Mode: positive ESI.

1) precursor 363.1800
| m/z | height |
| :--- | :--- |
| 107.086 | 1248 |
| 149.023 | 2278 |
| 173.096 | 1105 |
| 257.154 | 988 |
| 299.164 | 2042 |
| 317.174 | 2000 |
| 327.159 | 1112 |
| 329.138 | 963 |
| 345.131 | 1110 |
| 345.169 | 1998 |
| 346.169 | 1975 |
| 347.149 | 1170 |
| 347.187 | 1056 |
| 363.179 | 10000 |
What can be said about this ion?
Ion formula C20H27O6+; adduct and structure open. (p = 1.00). RT = 6.3 min.
Peaks: 363.179 C20H27O6+ precursor | 347.149 C19H23O6+ loss of CH4 | 345.169 C20H25O5+ loss of H2O | 329.138 C19H21O5+ loss of CH6O | 327.159 C20H23O4+ loss of 2 H2O | 317.174 C19H25O4+ loss of CH2O2 | 299.164 C19H23O3+ loss of CH2O2 + H2O | 257.154 C17H21O2+ | 173.096 C12H13O+ | 149.023 C8H5O3+ | 107.086 C8H11+

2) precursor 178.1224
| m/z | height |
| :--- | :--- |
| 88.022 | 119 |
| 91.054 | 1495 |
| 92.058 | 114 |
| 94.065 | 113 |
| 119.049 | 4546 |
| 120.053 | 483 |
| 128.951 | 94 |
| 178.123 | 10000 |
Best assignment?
Ion formula C11H16NO+; adduct and structure open. (p = 1.00). RT = 6.1 min.
Peaks: 178.123 C11H16NO+ precursor | 119.049 C8H7O+ loss of C3H9N | 91.054 C7H7+ loss of C4H9NO

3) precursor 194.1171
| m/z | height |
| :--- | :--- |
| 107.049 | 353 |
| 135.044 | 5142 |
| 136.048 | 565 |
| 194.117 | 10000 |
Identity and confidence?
Ion formula C11H16NO2+; adduct and structure open. (p = 0.99). RT = 7.1 min.
Peaks: 194.117 C11H16NO2+ precursor | 135.044 C8H7O2+ loss of C3H9N | 107.049 C7H7O+ loss of C4H9NO

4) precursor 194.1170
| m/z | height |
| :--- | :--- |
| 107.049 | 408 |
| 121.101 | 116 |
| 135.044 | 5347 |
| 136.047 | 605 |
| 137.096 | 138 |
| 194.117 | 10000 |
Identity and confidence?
Ion formula C11H16NO2+; adduct and structure open. (p = 0.99). RT = 6.8 min.
Peaks: 194.117 C11H16NO2+ precursor | 135.044 C8H7O2+ loss of C3H9N | 107.049 C7H7O+ loss of C4H9NO

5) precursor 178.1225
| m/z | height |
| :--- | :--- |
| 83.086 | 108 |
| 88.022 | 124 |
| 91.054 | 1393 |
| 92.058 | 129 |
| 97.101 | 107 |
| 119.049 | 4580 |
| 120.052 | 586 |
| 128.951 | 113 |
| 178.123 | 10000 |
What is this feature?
Ion formula C11H16NO+; adduct and structure open. (p = 1.00). RT = 6.7 min.
Peaks: 178.123 C11H16NO+ precursor | 119.049 C8H7O+ loss of C3H9N | 91.054 C7H7+ loss of C4H9NO

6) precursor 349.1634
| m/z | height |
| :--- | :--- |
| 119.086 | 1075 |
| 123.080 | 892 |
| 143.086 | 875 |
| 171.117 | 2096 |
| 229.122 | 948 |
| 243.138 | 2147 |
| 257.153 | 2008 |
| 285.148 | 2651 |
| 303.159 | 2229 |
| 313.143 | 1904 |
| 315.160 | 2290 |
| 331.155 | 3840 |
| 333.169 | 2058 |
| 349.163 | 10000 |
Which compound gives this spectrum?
Ion formula C19H25O6+; adduct and structure open. (p = 1.00). RT = 6.1 min.
Peaks: 349.163 C19H25O6+ precursor | 331.155 C19H23O5+ loss of H2O | 313.143 C19H21O4+ loss of 2 H2O | 303.159 C18H23O4+ loss of CH2O2 | 285.148 C18H21O3+ loss of CH2O2 + H2O | 257.153 C17H21O2+ loss of C2H4O4 | 243.138 C16H19O2+ | 229.122 C15H17O2+ | 171.117 C13H15+ | 143.086 C11H11+ | 123.080 C8H11O+ | 119.086 C9H11+

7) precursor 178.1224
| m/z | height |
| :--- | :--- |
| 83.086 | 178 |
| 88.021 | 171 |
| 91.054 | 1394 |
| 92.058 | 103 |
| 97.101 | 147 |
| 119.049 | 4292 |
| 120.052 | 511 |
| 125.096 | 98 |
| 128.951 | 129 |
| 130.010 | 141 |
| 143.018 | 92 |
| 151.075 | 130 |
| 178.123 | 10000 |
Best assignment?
Ion formula C11H16NO+; adduct and structure open. (p = 1.00). RT = 6.4 min.
Peaks: 178.123 C11H16NO+ precursor | 119.049 C8H7O+ loss of C3H9N | 91.054 C7H7+ loss of C4H9NO | 83.086 C6H11+ loss of C5H5NO
Candidates for C11H16NO [M]+, with the chance of each: trimethyl(phenacyl)azanium, C[N+](C)(C)CC(=O)c1ccccc1: 0.51 | something else: 0.49

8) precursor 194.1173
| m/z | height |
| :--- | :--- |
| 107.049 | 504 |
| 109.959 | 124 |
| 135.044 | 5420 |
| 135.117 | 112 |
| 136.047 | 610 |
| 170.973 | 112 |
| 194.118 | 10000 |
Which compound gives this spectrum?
Ion formula C11H16NO2+; adduct and structure open. (p = 0.99). RT = 6.3 min.
Peaks: 194.118 C11H16NO2+ precursor | 135.044 C8H7O2+ loss of C3H9N | 107.049 C7H7O+ loss of C4H9NO

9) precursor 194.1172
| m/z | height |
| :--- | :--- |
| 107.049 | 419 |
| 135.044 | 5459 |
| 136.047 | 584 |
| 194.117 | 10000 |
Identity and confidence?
Ion formula C11H16NO2+; adduct and structure open. (p = 0.99). RT = 6.9 min.
Peaks: 194.117 C11H16NO2+ precursor | 135.044 C8H7O2+ loss of C3H9N | 107.049 C7H7O+ loss of C4H9NO

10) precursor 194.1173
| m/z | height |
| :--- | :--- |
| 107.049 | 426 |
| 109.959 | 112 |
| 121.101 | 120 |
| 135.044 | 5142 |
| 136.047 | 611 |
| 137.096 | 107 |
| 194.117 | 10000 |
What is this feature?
Ion formula C11H16NO2+; adduct and structure open. (p = 0.99). RT = 6.7 min.
Peaks: 194.117 C11H16NO2+ precursor | 135.044 C8H7O2+ loss of C3H9N | 107.049 C7H7O+ loss of C4H9NO

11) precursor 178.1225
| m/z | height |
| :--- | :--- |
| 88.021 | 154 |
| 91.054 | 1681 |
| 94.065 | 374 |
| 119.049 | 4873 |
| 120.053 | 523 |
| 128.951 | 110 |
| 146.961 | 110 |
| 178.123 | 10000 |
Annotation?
Ion formula C11H16NO+; adduct and structure open. (p = 1.00). RT = 6.2 min.
Peaks: 178.123 C11H16NO+ precursor | 119.049 C8H7O+ loss of C3H9N | 94.065 C6H8N+ loss of C5H8O | 91.054 C7H7+ loss of C4H9NO

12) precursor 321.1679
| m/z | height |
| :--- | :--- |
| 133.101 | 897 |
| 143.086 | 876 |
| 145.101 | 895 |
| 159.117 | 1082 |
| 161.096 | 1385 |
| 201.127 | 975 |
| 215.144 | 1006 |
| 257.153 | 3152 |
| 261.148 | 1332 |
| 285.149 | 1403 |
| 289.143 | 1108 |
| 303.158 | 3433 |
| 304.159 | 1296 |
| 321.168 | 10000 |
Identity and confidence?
Ion formula C18H25O5+; adduct and structure open. (p = 1.00). RT = 6.6 min.
Peaks: 321.168 C18H25O5+ precursor | 303.158 C18H23O4+ loss of H2O | 289.143 C17H21O4+ loss of CH4O | 285.149 C18H21O3+ loss of 2 H2O | 261.148 C16H21O3+ loss of C2H4O2 | 257.153 C17H21O2+ loss of CH2O2 + H2O | 215.144 C15H19O+ | 201.127 C14H17O+ | 161.096 C11H13O+ | 159.117 C12H15+ | 145.101 C11H13+ | 143.086 C11H11+ | 133.101 C10H13+

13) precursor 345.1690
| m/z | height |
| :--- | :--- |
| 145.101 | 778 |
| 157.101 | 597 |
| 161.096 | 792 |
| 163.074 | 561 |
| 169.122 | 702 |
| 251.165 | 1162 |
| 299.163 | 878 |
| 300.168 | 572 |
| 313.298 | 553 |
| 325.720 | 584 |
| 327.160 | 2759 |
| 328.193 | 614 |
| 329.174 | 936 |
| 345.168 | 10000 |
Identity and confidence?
Ion formula C20H25O5+; adduct and structure open. (p = 1.00). RT = 6.6 min.
Peaks: 345.168 C20H25O5+ precursor | 327.160 C20H23O4+ loss of H2O | 169.122 C10H17O2+ | 163.074 C10H11O2+ | 161.096 C11H13O+ | 157.101 C12H13+ | 145.101 C11H13+

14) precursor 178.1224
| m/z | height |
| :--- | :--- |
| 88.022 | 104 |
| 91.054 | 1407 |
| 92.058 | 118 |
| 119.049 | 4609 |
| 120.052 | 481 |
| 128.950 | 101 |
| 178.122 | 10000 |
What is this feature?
Ion formula C11H16NO+; adduct and structure open. (p = 1.00). RT = 7.2 min.
Peaks: 178.122 C11H16NO+ precursor | 119.049 C8H7O+ loss of C3H9N | 91.054 C7H7+ loss of C4H9NO

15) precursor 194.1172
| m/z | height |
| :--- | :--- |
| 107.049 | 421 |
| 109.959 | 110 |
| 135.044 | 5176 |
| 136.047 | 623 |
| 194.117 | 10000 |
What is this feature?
Ion formula C11H16NO2+; adduct and structure open. (p = 0.99). RT = 7.2 min.
Peaks: 194.117 C11H16NO2+ precursor | 135.044 C8H7O2+ loss of C3H9N | 107.049 C7H7O+ loss of C4H9NO

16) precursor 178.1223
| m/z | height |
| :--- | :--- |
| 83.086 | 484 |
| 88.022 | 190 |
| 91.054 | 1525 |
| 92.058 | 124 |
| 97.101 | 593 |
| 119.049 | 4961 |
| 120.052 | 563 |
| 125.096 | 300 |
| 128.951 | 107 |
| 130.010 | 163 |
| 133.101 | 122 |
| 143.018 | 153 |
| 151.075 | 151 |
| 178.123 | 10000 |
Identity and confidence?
Ion formula C11H16NO+; adduct and structure open. (p = 1.00). RT = 6.5 min.
Peaks: 178.123 C11H16NO+ precursor | 125.096 C8H13O+ loss of C3H3N | 119.049 C8H7O+ loss of C3H9N | 97.101 C7H13+ loss of C4H3NO | 91.054 C7H7+ loss of C4H9NO | 83.086 C6H11+ loss of C5H5NO
Candidates for C11H16NO [M]+, with the chance of each: trimethyl(phenacyl)azanium, C[N+](C)(C)CC(=O)c1ccccc1: 0.51 | something else: 0.49

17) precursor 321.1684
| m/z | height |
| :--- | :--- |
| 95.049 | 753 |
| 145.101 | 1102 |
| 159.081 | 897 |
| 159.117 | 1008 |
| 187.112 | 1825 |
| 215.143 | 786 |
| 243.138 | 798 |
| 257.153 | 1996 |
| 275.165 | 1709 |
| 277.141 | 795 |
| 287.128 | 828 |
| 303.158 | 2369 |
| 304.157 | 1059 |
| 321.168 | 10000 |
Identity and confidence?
Likely formula C18H24O5 ([M+H]+, ion C18H25O5+). (p = 0.72). RT = 6.2 min.
Peaks: 321.168 C18H25O5+ precursor | 303.158 C18H23O4+ loss of H2O | 287.128 C17H19O4+ loss of CH6O | 275.165 C17H23O3+ loss of CH2O2 | 257.153 C17H21O2+ loss of CH2O2 + H2O | 243.138 C16H19O2+ loss of C2H6O3 | 215.143 C15H19O+ | 187.112 C13H15O+ | 159.117 C12H15+ | 159.081 C11H11O+ | 145.101 C11H13+ | 95.049 C6H7O+

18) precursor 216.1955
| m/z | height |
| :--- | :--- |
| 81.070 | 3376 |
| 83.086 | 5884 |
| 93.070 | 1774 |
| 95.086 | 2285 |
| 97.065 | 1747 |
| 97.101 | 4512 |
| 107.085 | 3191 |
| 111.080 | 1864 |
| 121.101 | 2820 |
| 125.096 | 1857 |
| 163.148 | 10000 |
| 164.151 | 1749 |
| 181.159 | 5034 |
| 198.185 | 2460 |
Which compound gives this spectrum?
Ion formula C12H26NO2+; adduct and structure open. (p = 1.00). RT = 6.8 min.
Peaks: 198.185 C12H24NO+ loss of H2O | 181.159 C12H21O+ loss of H2O + NH3 | 163.148 C12H19+ loss of 2 H2O + NH3 | 121.101 C9H13+ loss of C3H13NO2 | 111.080 C7H11O+ | 107.085 C8H11+ | 97.101 C7H13+ | 97.065 C6H9O+ | 95.086 C7H11+ | 93.070 C7H9+ | 83.086 C6H11+ | 81.070 C6H9+

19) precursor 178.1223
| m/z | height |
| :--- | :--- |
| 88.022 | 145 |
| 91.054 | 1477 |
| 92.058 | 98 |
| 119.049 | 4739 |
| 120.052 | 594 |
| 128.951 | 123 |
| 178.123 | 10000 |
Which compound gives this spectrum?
Ion formula C11H16NO+; adduct and structure open. (p = 1.00). RT = 7.1 min.
Peaks: 178.123 C11H16NO+ precursor | 119.049 C8H7O+ loss of C3H9N | 91.054 C7H7+ loss of C4H9NO

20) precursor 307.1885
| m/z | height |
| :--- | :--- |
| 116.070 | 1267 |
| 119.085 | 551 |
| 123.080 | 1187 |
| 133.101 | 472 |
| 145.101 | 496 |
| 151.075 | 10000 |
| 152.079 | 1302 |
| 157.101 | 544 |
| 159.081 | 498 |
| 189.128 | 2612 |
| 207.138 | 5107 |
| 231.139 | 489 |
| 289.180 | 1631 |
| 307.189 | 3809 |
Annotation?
Ion formula C18H27O4+; adduct and structure open. (p = 0.97). RT = 7.1 min.
Peaks: 307.189 C18H27O4+ precursor | 289.180 C18H25O3+ loss of H2O | 231.139 C15H19O2+ loss of C3H8O2 | 207.138 C13H19O2+ | 189.128 C13H17O+ | 159.081 C11H11O+ | 157.101 C12H13+ | 151.075 C9H11O2+ | 145.101 C11H13+ | 133.101 C10H13+ | 123.080 C8H11O+ | 119.085 C9H11+

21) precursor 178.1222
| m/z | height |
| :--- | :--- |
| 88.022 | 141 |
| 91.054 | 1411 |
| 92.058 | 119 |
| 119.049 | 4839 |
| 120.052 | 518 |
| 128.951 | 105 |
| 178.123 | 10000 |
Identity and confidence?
Ion formula C11H16NO+; adduct and structure open. (p = 1.00). RT = 6.9 min.
Peaks: 178.123 C11H16NO+ precursor | 119.049 C8H7O+ loss of C3H9N | 91.054 C7H7+ loss of C4H9NO

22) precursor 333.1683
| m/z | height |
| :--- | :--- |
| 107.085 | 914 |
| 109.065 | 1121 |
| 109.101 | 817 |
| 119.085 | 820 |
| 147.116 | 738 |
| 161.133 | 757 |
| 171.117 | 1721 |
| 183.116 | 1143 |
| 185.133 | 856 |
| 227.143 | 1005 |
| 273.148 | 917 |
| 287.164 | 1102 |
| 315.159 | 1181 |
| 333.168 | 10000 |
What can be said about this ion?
Ion formula C19H25O5+; adduct and structure open. (p = 0.97). RT = 6.5 min.
Peaks: 333.168 C19H25O5+ precursor | 315.159 C19H23O4+ loss of H2O | 287.164 C18H23O3+ loss of CH2O2 | 273.148 C17H21O3+ loss of C2H4O2 | 227.143 C16H19O+ | 185.133 C14H17+ | 183.116 C14H15+ | 171.117 C13H15+ | 161.133 C12H17+ | 147.116 C11H15+ | 119.085 C9H11+ | 109.101 C8H13+ | 109.065 C7H9O+ | 107.085 C8H11+

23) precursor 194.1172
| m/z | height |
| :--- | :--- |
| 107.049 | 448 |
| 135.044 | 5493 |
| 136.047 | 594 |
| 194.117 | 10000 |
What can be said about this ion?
Ion formula C11H16NO2+; adduct and structure open. (p = 0.99). RT = 6.6 min.
Peaks: 194.117 C11H16NO2+ precursor | 135.044 C8H7O2+ loss of C3H9N | 107.049 C7H7O+ loss of C4H9NO

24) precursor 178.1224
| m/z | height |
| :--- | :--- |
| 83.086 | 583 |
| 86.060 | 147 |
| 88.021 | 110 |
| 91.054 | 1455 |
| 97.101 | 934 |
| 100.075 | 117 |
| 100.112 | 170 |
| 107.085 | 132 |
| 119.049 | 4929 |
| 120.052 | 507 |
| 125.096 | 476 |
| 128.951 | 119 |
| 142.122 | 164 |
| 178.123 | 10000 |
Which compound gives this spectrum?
Ion formula C11H16NO+; adduct and structure open. (p = 1.00). RT = 6.6 min.
Peaks: 178.123 C11H16NO+ precursor | 125.096 C8H13O+ loss of C3H3N | 119.049 C8H7O+ loss of C3H9N | 97.101 C7H13+ loss of C4H3NO | 91.054 C7H7+ loss of C4H9NO | 83.086 C6H11+ loss of C5H5NO
Candidates for C11H16NO [M]+, with the chance of each: trimethyl(phenacyl)azanium, C[N+](C)(C)CC(=O)c1ccccc1: 0.51 | something else: 0.49

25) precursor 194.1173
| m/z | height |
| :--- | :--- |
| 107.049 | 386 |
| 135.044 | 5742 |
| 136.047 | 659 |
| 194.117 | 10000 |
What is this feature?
Ion formula C11H16NO2+; adduct and structure open. (p = 0.99). RT = 6.5 min.
Peaks: 194.117 C11H16NO2+ precursor | 135.044 C8H7O2+ loss of C3H9N | 107.049 C7H7O+ loss of C4H9NO

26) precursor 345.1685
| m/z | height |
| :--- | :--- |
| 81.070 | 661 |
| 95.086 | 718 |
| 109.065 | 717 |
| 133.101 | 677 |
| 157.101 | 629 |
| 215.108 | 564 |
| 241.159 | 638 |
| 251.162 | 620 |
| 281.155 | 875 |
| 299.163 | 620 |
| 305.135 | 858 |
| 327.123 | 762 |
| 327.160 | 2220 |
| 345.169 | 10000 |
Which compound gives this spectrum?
Ion formula C20H25O5+; adduct and structure open. (p = 0.99). RT = 6.2 min.
Peaks: 345.169 C20H25O5+ precursor | 327.160 C20H23O4+ loss of H2O | 299.163 C19H23O3+ loss of CH2O2 | 281.155 C19H21O2+ loss of CH2O2 + H2O | 241.159 C17H21O+ | 157.101 C12H13+ | 133.101 C10H13+ | 109.065 C7H9O+ | 95.086 C7H11+ | 81.070 C6H9+
Candidates, with the chance of each: CC1CC2(C)C(CC3OC34C(C)C3(C)OC3C3OC324)C2=C1C(=O)OC2 as [M+H]+: 0.20 | CC1C2OC(C3=CC(=O)OC3)CC1(C)C1CCC=C3C(=O)OC2C31C as [M+H]+: 0.06 | CC(C)C12OC1C=C1C3(C)CCC4=C(COC4=O)C3CC3OC13C2O as [M+H]+: 0.05 | Enmein, C=C1C(=O)C23CC1CCC2C12COC(O)C1C(C)(C)C(O)CC2OC3=O as [M+H-H2O]+: 0.04 | CC12C3CCCC1C1(C)CC4(c5ccoc5)OC(C2OC3=O)C1(C)O4 as [M+H]+: 0.03 | something else: 0.62

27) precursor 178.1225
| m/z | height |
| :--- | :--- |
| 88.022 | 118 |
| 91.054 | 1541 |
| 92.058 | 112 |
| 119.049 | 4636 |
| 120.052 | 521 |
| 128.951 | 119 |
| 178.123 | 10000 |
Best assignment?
Ion formula C11H16NO+; adduct and structure open. (p = 1.00). RT = 6.3 min.
Peaks: 178.123 C11H16NO+ precursor | 119.049 C8H7O+ loss of C3H9N | 91.054 C7H7+ loss of C4H9NO

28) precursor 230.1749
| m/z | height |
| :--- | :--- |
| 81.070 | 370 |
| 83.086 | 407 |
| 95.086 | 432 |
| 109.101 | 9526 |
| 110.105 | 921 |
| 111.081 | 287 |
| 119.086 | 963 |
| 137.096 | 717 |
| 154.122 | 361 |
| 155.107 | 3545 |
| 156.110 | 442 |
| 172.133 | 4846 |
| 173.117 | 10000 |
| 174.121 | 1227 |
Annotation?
Ion formula C12H24NO3+; adduct and structure open. (p = 0.94). RT = 6.1 min.
Peaks: 173.117 C9H17O3+ loss of C3H7N | 172.133 C9H18NO2+ loss of C3H6O | 155.107 C9H15O2+ loss of C3H9NO | 137.096 C9H13O+ loss of C3H11NO2 | 119.086 C9H11+ | 109.101 C8H13+ | 95.086 C7H11+ | 83.086 C6H11+

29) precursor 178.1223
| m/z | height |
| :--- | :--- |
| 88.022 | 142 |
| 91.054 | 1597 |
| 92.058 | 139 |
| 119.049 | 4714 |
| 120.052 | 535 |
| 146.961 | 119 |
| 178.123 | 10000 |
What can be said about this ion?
Ion formula C11H16NO+; adduct and structure open. (p = 1.00). RT = 6.8 min.
Peaks: 178.123 C11H16NO+ precursor | 119.049 C8H7O+ loss of C3H9N | 91.054 C7H7+ loss of C4H9NO

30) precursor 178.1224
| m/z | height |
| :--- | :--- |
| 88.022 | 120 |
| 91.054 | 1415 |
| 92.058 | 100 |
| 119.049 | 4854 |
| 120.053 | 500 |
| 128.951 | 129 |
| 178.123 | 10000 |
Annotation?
Ion formula C11H16NO+; adduct and structure open. (p = 1.00). RT = 7.0 min.
Peaks: 178.123 C11H16NO+ precursor | 119.049 C8H7O+ loss of C3H9N | 91.054 C7H7+ loss of C4H9NO

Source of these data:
Source given for the study: environmental samples
Mass spectrometer: Q Exactive
Preparation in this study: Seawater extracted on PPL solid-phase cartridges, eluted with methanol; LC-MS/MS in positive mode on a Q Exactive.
Sample: material: seawater dissolved organic matter; method: positive mode; extract: PPL solid-phase extraction
Study: Marine DOM Hawaii K-Bay Survey
Repository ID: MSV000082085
